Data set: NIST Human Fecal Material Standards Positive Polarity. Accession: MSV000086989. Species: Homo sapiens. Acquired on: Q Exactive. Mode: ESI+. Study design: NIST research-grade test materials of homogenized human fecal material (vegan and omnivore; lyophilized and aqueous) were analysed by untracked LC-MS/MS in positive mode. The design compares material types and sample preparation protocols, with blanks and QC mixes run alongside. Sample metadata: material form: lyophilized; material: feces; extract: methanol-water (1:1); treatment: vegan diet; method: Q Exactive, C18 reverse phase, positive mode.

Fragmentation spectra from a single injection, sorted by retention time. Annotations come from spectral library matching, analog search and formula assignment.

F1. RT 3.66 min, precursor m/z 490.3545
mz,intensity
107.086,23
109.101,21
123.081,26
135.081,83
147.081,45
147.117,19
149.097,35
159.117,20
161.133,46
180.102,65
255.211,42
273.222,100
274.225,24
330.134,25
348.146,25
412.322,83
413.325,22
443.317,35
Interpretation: The ion is C29H48NO5+. Class: Steroids and steroid derivatives. Estimated probability 0.97.
Peak formulas, by exact mass: 107.086 C8H11+; 109.101 C8H13+; 123.081 C8H11O+; 135.081 C9H11O+; 147.081 C10H11O+; 147.117 C11H15+; 149.097 C10H13O+; 159.117 C12H15+; 161.133 C12H17+; 180.102 C10H14NO2+; 255.211 C19H27+; 273.222 C19H29O+; 412.322 C27H42NO2+ (loss of C2H6O3); 443.317 C28H43O4+ (loss of CH5NO)

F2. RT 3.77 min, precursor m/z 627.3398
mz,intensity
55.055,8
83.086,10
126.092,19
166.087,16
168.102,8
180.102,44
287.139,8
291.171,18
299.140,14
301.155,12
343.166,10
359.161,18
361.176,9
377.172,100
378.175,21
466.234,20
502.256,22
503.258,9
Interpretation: Likely formula C33H46N4O8 ([M+H]+, ion C33H47N4O8+). Class: Tetrapyrroles and derivatives. Estimated probability 0.96.
Peak formulas, by exact mass: 55.055 C4H7+; 83.086 C6H11+; 126.092 C7H12NO+; 166.087 C9H12NO2+; 168.102 C9H14NO2+; 180.102 C10H14NO2+; 287.139 C16H19N2O3+; 291.171 C16H23N2O3+; 299.140 C17H19N2O3+; 301.155 C17H21N2O3+; 343.166 C19H23N2O4+; 359.161 C19H23N2O5+; 361.176 C19H25N2O5+; 377.172 C19H25N2O6+; 466.234 C26H32N3O5+; 502.256 C26H36N3O7+

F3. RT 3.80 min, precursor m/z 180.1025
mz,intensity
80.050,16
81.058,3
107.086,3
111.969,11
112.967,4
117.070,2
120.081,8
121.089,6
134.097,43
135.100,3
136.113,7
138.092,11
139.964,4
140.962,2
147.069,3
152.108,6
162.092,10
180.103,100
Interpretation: The ion is C10H14NO2+. Estimated probability 0.99.
Peak formulas, by exact mass: 80.050 C5H6N+; 107.086 C8H11+ (loss of C2H3NO2); 117.070 C9H9+ (loss of CH5NO2); 120.081 C8H10N+ (loss of C2H4O2); 121.089 C8H11N+•; 134.097 C9H12N+ (loss of CH2O2); 136.113 C9H14N+ (loss of CO2); 138.092 C8H12NO+ (loss of C2H2O); 152.108 C9H14NO+ (loss of CO); 162.092 C10H12NO+ (loss of H2O); 180.103 C10H14NO2+ precursor

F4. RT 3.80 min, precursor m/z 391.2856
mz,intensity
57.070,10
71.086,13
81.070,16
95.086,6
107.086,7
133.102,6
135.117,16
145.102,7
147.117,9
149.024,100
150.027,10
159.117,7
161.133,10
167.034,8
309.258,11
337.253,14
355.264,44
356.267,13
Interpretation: The ion is C24H39O4+. Estimated probability 0.99.
Peak formulas, by exact mass: 57.070 C4H9+; 71.086 C5H11+; 81.070 C6H9+; 95.086 C7H11+; 107.086 C8H11+; 133.102 C10H13+; 135.117 C10H15+; 145.102 C11H13+; 147.117 C11H15+; 149.024 C8H5O3+; 159.117 C12H15+; 161.133 C12H17+; 167.034 C8H7O4+; 309.258 C23H33+ (loss of CH6O4); 337.253 C24H33O+ (loss of 3 H2O); 355.264 C24H35O2+ (loss of 2 H2O)

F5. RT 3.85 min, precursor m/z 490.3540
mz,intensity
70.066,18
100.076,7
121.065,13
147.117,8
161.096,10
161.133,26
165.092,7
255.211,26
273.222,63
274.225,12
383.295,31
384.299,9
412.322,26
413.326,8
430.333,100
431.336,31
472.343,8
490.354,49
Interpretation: Likely formula C29H47NO5 ([M+H]+, ion C29H48NO5+). Estimated probability 0.93.
Peak formulas, by exact mass: 70.066 C4H8N+; 100.076 C5H10NO+; 121.065 C8H9O+; 147.117 C11H15+; 161.096 C11H13O+; 161.133 C12H17+; 165.092 C10H13O2+; 255.211 C19H27+; 273.222 C19H29O+; 383.295 C26H39O2+; 412.322 C27H42NO2+ (loss of C2H6O3); 430.333 C27H44NO3+ (loss of C2H4O2); 472.343 C29H46NO4+ (loss of H2O); 490.354 C29H48NO5+ precursor
Structure candidates for C29H47NO5 [M+H]+, most likely first: CC(=O)OC1CC(CO)CNC12OC1CC3C4CCC5CC(O)CCC5(C)C4CCC3(C)C1C2C (in silico): 15%; CC(=O)OC1CCC2(C)C(CCC3C2CCC2(C)C3CC3OC4(NCC(CO)CC4O)C(C)C32)C1 (in silico): 3%; not listed: 82%

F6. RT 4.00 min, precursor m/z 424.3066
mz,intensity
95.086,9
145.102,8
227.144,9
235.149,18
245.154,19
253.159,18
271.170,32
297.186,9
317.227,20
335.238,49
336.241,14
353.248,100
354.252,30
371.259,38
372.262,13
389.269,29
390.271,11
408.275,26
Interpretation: The ion is C24H42NO5+. Class: Steroids and steroid derivatives. Estimated probability 1.00.
Peak formulas, by exact mass: 95.086 C7H11+; 145.102 C11H13+; 227.144 C16H19O+; 335.238 C24H31O+ (loss of H11NO4); 353.248 C24H33O2+ (loss of H9NO3); 371.259 C24H35O3+ (loss of 2 H2O + NH3); 389.269 C24H37O4+ (loss of H2O + NH3); 408.275 C23H38NO5+ (loss of CH4)

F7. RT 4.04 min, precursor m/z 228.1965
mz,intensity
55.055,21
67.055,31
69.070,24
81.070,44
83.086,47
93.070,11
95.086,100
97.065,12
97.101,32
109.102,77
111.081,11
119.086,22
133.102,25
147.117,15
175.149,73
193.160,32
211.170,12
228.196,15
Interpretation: The ion is C13H26NO2+. Estimated probability 1.00.
Peak formulas, by exact mass: 55.055 C4H7+; 67.055 C5H7+; 69.070 C5H9+; 81.070 C6H9+; 83.086 C6H11+; 93.070 C7H9+; 95.086 C7H11+; 97.065 C6H9O+; 97.101 C7H13+; 109.102 C8H13+; 111.081 C7H11O+; 119.086 C9H11+; 133.102 C10H13+ (loss of C3H13NO2); 147.117 C11H15+ (loss of C2H11NO2); 175.149 C13H19+ (loss of 2 H2O + NH3); 193.160 C13H21O+ (loss of H2O + NH3); 211.170 C13H23O2+ (loss of NH3); 228.196 C13H26NO2+ precursor

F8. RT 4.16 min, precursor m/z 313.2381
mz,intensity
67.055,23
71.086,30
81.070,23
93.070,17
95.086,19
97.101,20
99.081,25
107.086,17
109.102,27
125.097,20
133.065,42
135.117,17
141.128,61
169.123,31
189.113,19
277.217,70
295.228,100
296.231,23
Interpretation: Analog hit: FA 18:1;O2 | [M+H-H2O]+ | delta +15.9949 | +O. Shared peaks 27, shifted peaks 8. That gives C18H33O4+. Treat the relationship as a lead only.
Peak formulas, by exact mass: 67.055 C5H7+; 71.086 C5H11+; 81.070 C6H9+; 93.070 C7H9+; 95.086 C7H11+; 97.101 C7H13+; 99.081 C6H11O+; 107.086 C8H11+; 109.102 C8H13+; 125.097 C8H13O+; 135.117 C10H15+; 169.123 C10H17O2+; 277.217 C18H29O2+ (loss of 2 H2O); 295.228 C18H31O3+ (loss of H2O)

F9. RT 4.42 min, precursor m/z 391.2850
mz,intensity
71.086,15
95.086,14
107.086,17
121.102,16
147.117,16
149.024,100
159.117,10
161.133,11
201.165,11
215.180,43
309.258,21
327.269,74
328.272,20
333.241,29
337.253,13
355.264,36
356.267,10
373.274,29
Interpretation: The ion is C24H39O4+. Class: Steroids and steroid derivatives. Estimated probability 0.99.
Peak formulas, by exact mass: 71.086 C5H11+; 95.086 C7H11+; 107.086 C8H11+; 121.102 C9H13+; 147.117 C11H15+; 149.024 C8H5O3+; 159.117 C12H15+; 161.133 C12H17+; 201.165 C15H21+; 215.180 C16H23+; 309.258 C23H33+ (loss of CH6O4); 327.269 C23H35O+ (loss of CH2O2 + H2O); 337.253 C24H33O+ (loss of 3 H2O); 355.264 C24H35O2+ (loss of 2 H2O); 373.274 C24H37O3+ (loss of H2O)

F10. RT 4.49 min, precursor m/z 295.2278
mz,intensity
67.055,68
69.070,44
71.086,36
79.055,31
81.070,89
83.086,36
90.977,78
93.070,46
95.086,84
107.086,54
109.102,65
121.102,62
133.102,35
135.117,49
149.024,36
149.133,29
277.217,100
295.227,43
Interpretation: The ion is C18H31O3+. Estimated probability 1.00.
Peak formulas, by exact mass: 67.055 C5H7+; 69.070 C5H9+; 71.086 C5H11+; 79.055 C6H7+; 81.070 C6H9+; 83.086 C6H11+; 93.070 C7H9+; 95.086 C7H11+; 107.086 C8H11+; 109.102 C8H13+; 121.102 C9H13+; 133.102 C10H13+; 135.117 C10H15+; 149.133 C11H17+; 277.217 C18H29O2+ (loss of H2O); 295.227 C18H31O3+ precursor

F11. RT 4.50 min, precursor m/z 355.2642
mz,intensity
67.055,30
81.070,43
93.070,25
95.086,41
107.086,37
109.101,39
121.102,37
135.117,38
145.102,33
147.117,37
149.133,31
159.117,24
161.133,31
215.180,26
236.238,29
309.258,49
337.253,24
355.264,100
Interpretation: The ion is C24H35O2+. Class: Steroids and steroid derivatives. Estimated probability 0.99.
Peak formulas, by exact mass: 67.055 C5H7+; 81.070 C6H9+; 93.070 C7H9+; 95.086 C7H11+; 107.086 C8H11+; 109.101 C8H13+; 121.102 C9H13+; 135.117 C10H15+; 145.102 C11H13+; 147.117 C11H15+; 149.133 C11H17+; 159.117 C12H15+; 161.133 C12H17+; 215.180 C16H23+; 309.258 C23H33+ (loss of CH2O2); 337.253 C24H33O+ (loss of H2O); 355.264 C24H35O2+ precursor

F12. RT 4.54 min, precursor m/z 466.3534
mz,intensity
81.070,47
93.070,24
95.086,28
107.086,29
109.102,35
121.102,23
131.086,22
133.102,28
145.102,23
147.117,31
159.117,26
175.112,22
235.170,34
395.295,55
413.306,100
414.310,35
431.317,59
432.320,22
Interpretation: Likely formula C27H44O5 ([M+NH4]+, ion C27H48NO5+). Estimated probability 0.94.
Peak formulas, by exact mass: 81.070 C6H9+; 93.070 C7H9+; 95.086 C7H11+; 107.086 C8H11+; 109.102 C8H13+; 121.102 C9H13+; 131.086 C10H11+; 133.102 C10H13+; 145.102 C11H13+; 147.117 C11H15+; 159.117 C12H15+; 175.112 C12H15O+; 235.170 C15H23O2+; 395.295 C27H39O2+ (loss of H9NO3); 413.306 C27H41O3+ (loss of 2 H2O + NH3); 431.317 C27H43O4+ (loss of H2O + NH3)
Structure candidates for C27H44O5 [M+NH4]+, most likely first: 2-Deoxyecdysone, CC(C(O)CCC(C)(C)O)C1CCC2(O)C3=CC(=O)C4CC(O)CCC4(C)C3CCC12C: 7%; CC(C)CC1(O)CC(C)C2C1C(=O)C1C3C(O)C(O)C4CC(O)CCC4(C)C3CCC12C: 3%; not listed: 90%

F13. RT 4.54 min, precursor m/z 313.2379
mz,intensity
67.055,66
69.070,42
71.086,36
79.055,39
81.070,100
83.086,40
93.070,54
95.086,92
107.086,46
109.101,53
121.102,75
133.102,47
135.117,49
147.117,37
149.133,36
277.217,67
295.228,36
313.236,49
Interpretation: The ion is C18H33O4+. Estimated probability 1.00.
Peak formulas, by exact mass: 67.055 C5H7+; 69.070 C5H9+; 71.086 C5H11+; 79.055 C6H7+; 81.070 C6H9+; 83.086 C6H11+; 93.070 C7H9+; 95.086 C7H11+; 107.086 C8H11+; 109.101 C8H13+; 121.102 C9H13+; 133.102 C10H13+; 135.117 C10H15+; 147.117 C11H15+; 149.133 C11H17+; 277.217 C18H29O2+ (loss of 2 H2O); 295.228 C18H31O3+ (loss of H2O); 313.236 C18H33O4+ precursor

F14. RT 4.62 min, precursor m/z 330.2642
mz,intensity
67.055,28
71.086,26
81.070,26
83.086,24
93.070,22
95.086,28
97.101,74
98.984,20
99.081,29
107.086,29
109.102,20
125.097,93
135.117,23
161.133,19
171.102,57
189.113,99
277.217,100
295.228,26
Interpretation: Likely formula C18H32O4 ([M+NH4]+, ion C18H36NO4+). Class: Fatty Acyls. Estimated probability 0.98.
Peak formulas, by exact mass: 67.055 C5H7+; 71.086 C5H11+; 81.070 C6H9+; 83.086 C6H11+; 93.070 C7H9+; 95.086 C7H11+; 97.101 C7H13+; 99.081 C6H11O+; 107.086 C8H11+; 109.102 C8H13+; 125.097 C8H13O+; 135.117 C10H15+; 161.133 C12H17+; 171.102 C9H15O3+; 189.113 C9H17O4+; 277.217 C18H29O2+ (loss of 2 H2O + NH3); 295.228 C18H31O3+ (loss of H2O + NH3)

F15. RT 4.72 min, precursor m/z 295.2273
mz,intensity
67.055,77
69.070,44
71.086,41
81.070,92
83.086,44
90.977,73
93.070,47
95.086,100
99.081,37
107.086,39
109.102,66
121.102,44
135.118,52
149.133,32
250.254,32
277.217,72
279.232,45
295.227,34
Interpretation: Likely formula C18H30O3 ([M+H]+, ion C18H31O3+). Estimated probability 0.83.
Peak formulas, by exact mass: 67.055 C5H7+; 69.070 C5H9+; 71.086 C5H11+; 81.070 C6H9+; 83.086 C6H11+; 93.070 C7H9+; 95.086 C7H11+; 99.081 C6H11O+; 107.086 C8H11+; 109.102 C8H13+; 121.102 C9H13+; 135.118 C10H15+; 149.133 C11H17+; 277.217 C18H29O2+ (loss of H2O); 295.227 C18H31O3+ precursor

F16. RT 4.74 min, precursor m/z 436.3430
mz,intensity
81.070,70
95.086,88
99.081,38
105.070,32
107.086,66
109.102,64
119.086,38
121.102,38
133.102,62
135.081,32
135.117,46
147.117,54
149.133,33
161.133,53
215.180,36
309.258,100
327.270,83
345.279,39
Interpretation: The ion is C26H46NO4+. Estimated probability 0.99.
Peak formulas, by exact mass: 81.070 C6H9+; 95.086 C7H11+; 99.081 C6H11O+; 105.070 C8H9+; 107.086 C8H11+; 109.102 C8H13+; 119.086 C9H11+; 121.102 C9H13+; 133.102 C10H13+; 135.081 C9H11O+; 135.117 C10H15+; 147.117 C11H15+; 149.133 C11H17+; 161.133 C12H17+; 215.180 C16H23+; 309.258 C23H33+; 327.270 C23H35O+

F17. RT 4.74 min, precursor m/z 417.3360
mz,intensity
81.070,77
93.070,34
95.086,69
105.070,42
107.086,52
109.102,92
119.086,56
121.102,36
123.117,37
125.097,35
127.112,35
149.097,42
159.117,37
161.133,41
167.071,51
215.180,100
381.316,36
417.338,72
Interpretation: The ion is C27H45O3+. Class: Steroids and steroid derivatives. Estimated probability 1.00.
Peak formulas, by exact mass: 81.070 C6H9+; 93.070 C7H9+; 95.086 C7H11+; 105.070 C8H9+; 107.086 C8H11+; 109.102 C8H13+; 119.086 C9H11+; 121.102 C9H13+; 123.117 C9H15+; 125.097 C8H13O+; 127.112 C8H15O+; 149.097 C10H13O+; 159.117 C12H15+; 161.133 C12H17+; 167.071 C9H11O3+; 215.180 C16H23+; 381.316 C27H41O+ (loss of 2 H2O); 417.338 C27H45O3+ precursor

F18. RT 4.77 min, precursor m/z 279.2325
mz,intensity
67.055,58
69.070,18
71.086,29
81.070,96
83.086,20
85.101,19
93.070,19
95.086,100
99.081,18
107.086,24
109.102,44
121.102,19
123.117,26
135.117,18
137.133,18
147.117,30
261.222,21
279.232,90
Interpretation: The ion is C18H31O2+. Class: Fatty Acyls. Estimated probability 1.00.
Peak formulas, by exact mass: 67.055 C5H7+; 69.070 C5H9+; 71.086 C5H11+; 81.070 C6H9+; 83.086 C6H11+; 85.101 C6H13+; 93.070 C7H9+; 95.086 C7H11+; 99.081 C6H11O+; 107.086 C8H11+; 109.102 C8H13+; 121.102 C9H13+; 123.117 C9H15+; 135.117 C10H15+; 137.133 C10H17+; 147.117 C11H15+; 261.222 C18H29O+ (loss of H2O); 279.232 C18H31O2+ precursor

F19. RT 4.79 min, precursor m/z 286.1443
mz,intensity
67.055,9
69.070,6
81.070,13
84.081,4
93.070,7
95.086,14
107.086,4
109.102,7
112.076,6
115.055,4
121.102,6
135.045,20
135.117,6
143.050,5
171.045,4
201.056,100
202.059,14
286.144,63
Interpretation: C17H19NO3, [M+H]+: Piperine or an isomer (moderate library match). O=C(C=CC=Cc1ccc2c(c1)OCO2)N1CCCCC1. Class: Alkaloids and derivatives.
Peak formulas, by exact mass: 69.070 C5H9+; 84.081 C5H10N+; 112.076 C6H10NO+; 115.055 C9H7+; 135.045 C8H7O2+; 143.050 C10H7O+; 171.045 C11H7O2+; 201.056 C12H9O3+ (loss of C5H11N); 286.144 C17H20NO3+ precursor

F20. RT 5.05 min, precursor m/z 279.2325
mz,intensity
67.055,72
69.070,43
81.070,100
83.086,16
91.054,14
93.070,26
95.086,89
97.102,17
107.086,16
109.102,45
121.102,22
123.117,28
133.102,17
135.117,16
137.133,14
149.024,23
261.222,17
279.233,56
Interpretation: The ion is C18H31O2+. Class: Fatty Acyls. Estimated probability 1.00.
Peak formulas, by exact mass: 67.055 C5H7+; 69.070 C5H9+; 81.070 C6H9+; 83.086 C6H11+; 91.054 C7H7+; 93.070 C7H9+; 95.086 C7H11+; 97.102 C7H13+; 107.086 C8H11+; 109.102 C8H13+; 121.102 C9H13+; 123.117 C9H15+; 133.102 C10H13+; 135.117 C10H15+; 137.133 C10H17+; 261.222 C18H29O+ (loss of H2O); 279.233 C18H31O2+ precursor

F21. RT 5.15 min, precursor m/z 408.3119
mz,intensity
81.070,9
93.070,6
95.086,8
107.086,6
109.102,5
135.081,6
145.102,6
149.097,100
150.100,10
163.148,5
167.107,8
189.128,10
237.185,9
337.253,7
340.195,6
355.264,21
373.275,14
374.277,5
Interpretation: Likely formula C24H38O4 ([M+NH4]+, ion C24H42NO4+). Estimated probability 0.93.
Peak formulas, by exact mass: 81.070 C6H9+; 93.070 C7H9+; 95.086 C7H11+; 107.086 C8H11+; 109.102 C8H13+; 135.081 C9H11O+; 145.102 C11H13+; 149.097 C10H13O+; 163.148 C12H19+; 167.107 C10H15O2+; 189.128 C13H17O+; 237.185 C15H25O2+; 337.253 C24H33O+ (loss of H9NO3); 355.264 C24H35O2+ (loss of 2 H2O + NH3); 373.275 C24H37O3+ (loss of H2O + NH3)

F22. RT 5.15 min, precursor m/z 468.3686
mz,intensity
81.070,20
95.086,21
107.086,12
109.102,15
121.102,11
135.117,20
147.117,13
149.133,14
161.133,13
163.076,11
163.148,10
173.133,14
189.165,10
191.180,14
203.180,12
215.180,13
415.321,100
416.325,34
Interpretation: Likely formula C27H46O5 ([M+NH4]+, ion C27H50NO5+). Class: Steroids and steroid derivatives. Estimated probability 0.93.
Peak formulas, by exact mass: 81.070 C6H9+; 95.086 C7H11+; 107.086 C8H11+; 109.102 C8H13+; 121.102 C9H13+; 135.117 C10H15+; 147.117 C11H15+; 149.133 C11H17+; 161.133 C12H17+; 163.076 C10H11O2+; 163.148 C12H19+; 173.133 C13H17+; 189.165 C14H21+; 191.180 C14H23+; 203.180 C15H23+; 215.180 C16H23+; 415.321 C27H43O3+ (loss of 2 H2O + NH3)

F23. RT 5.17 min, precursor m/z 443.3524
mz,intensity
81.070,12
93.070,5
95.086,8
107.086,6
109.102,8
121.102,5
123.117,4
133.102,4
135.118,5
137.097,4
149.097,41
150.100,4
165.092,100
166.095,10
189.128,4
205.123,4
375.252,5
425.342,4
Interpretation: The ion is C29H47O3+. Class: Prenol lipids. Estimated probability 1.00.
Peak formulas, by exact mass: 81.070 C6H9+; 93.070 C7H9+; 95.086 C7H11+; 107.086 C8H11+; 109.102 C8H13+; 121.102 C9H13+; 123.117 C9H15+; 133.102 C10H13+; 135.118 C10H15+; 149.097 C10H13O+; 165.092 C10H13O2+

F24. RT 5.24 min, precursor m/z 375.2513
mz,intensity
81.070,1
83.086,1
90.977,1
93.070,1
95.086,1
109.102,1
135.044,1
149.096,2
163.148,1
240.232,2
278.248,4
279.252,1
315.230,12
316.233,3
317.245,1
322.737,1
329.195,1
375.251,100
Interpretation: Likely formula C21H36O4 ([M+Na]+, ion C21H36NaO4+). Estimated probability 0.92.
Peak formulas, by exact mass: 81.070 C6H9+; 83.086 C6H11+; 93.070 C7H9+; 95.086 C7H11+; 109.102 C8H13+; 135.044 C8H7O2+; 149.096 C10H13O+; 163.148 C12H19+; 315.230 C19H32NaO2+ (loss of C2H4O2); 317.245 C19H34NaO2+ (loss of C2H2O2); 375.251 C21H36NaO4+ precursor

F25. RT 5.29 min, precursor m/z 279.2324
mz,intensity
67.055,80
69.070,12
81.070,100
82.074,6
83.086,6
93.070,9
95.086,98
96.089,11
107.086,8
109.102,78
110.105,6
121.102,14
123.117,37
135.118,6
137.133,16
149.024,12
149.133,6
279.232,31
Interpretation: The ion is C18H31O2+. Class: Fatty Acyls. Estimated probability 1.00.
Peak formulas, by exact mass: 67.055 C5H7+; 69.070 C5H9+; 81.070 C6H9+; 83.086 C6H11+; 93.070 C7H9+; 95.086 C7H11+; 107.086 C8H11+; 109.102 C8H13+; 121.102 C9H13+; 123.117 C9H15+; 135.118 C10H15+; 137.133 C10H17+; 149.133 C11H17+; 279.232 C18H31O2+ precursor

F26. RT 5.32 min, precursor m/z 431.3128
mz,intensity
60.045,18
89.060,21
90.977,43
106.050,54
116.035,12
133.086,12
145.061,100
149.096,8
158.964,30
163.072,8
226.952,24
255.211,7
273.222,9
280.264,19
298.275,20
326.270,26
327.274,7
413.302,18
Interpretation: Likely formula C22H42N2O6 ([M+H]+, ion C22H43N2O6+). Class: Carboxylic acids and derivatives. Estimated probability 0.96.
Peak formulas, by exact mass: 60.045 C2H6NO+; 106.050 C3H8NO3+; 116.035 C4H6NO3+; 145.061 C5H9N2O3+; 149.096 C10H13O+; 163.072 C5H11N2O4+; 255.211 C19H27+; 273.222 C19H29O+; 280.264 C18H34NO+; 298.275 C18H36NO2+; 326.270 C19H36NO3+; 413.302 C22H41N2O5+ (loss of H2O)
Structure candidates for C22H42N2O6 [M+H]+, most likely first: N-3-hydroxy-13-methyl-hexadecanoyl glycyl-serine, CC(C)CCCCCCCCCCCC(O)CC(=O)NCC(=O)NC(CO)C(=O)O: 30%; CCCCCCCCCCCCCCC(O)CC(=O)NCC(=O)NC(CO)C(=O)O (in silico): 3%; CCCC(C)CCCCCCCCCC(O)CC(=O)NCC(=O)NC(CO)C(=O)O: 3%; not listed: 64%

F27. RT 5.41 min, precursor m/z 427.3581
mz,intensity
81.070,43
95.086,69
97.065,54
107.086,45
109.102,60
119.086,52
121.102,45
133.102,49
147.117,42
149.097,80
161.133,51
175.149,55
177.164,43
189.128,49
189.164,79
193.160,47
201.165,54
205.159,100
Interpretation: The ion is C29H47O2+. Class: Prenol lipids. Estimated probability 1.00.
Peak formulas, by exact mass: 81.070 C6H9+; 95.086 C7H11+; 97.065 C6H9O+; 107.086 C8H11+; 109.102 C8H13+; 119.086 C9H11+; 121.102 C9H13+; 133.102 C10H13+; 147.117 C11H15+; 149.097 C10H13O+; 161.133 C12H17+; 175.149 C13H19+; 177.164 C13H21+; 189.128 C13H17O+; 189.164 C14H21+; 193.160 C13H21O+; 201.165 C15H21+; 205.159 C14H21O+

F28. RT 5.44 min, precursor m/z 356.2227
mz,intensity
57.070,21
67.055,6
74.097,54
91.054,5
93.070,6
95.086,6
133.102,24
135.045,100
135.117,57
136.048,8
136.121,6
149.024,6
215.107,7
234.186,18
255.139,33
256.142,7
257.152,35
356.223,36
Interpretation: The ion is C22H30NO3+. Class: Benzodioxoles. Estimated probability 1.00.
Peak formulas, by exact mass: 57.070 C4H9+; 67.055 C5H7+; 74.097 C4H12N+; 91.054 C7H7+; 93.070 C7H9+; 95.086 C7H11+; 133.102 C10H13+; 135.045 C8H7O2+; 135.117 C10H15+; 149.024 C8H5O3+; 215.107 C14H15O2+; 234.186 C15H24NO+; 255.139 C17H19O2+; 356.223 C22H30NO3+ precursor

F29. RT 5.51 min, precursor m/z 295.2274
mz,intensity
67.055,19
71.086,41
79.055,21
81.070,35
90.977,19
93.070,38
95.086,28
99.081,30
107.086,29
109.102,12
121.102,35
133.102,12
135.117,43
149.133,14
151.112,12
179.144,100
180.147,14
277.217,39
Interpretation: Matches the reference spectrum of FA 18:3;O: C18H30O3, ion [M+H]+.
Peak formulas, by exact mass: 67.055 C5H7+; 71.086 C5H11+; 79.055 C6H7+; 81.070 C6H9+; 93.070 C7H9+; 95.086 C7H11+; 99.081 C6H11O+; 107.086 C8H11+; 109.102 C8H13+; 121.102 C9H13+; 133.102 C10H13+; 135.117 C10H15+; 149.133 C11H17+; 151.112 C10H15O+; 179.144 C12H19O+; 277.217 C18H29O2+ (loss of H2O)
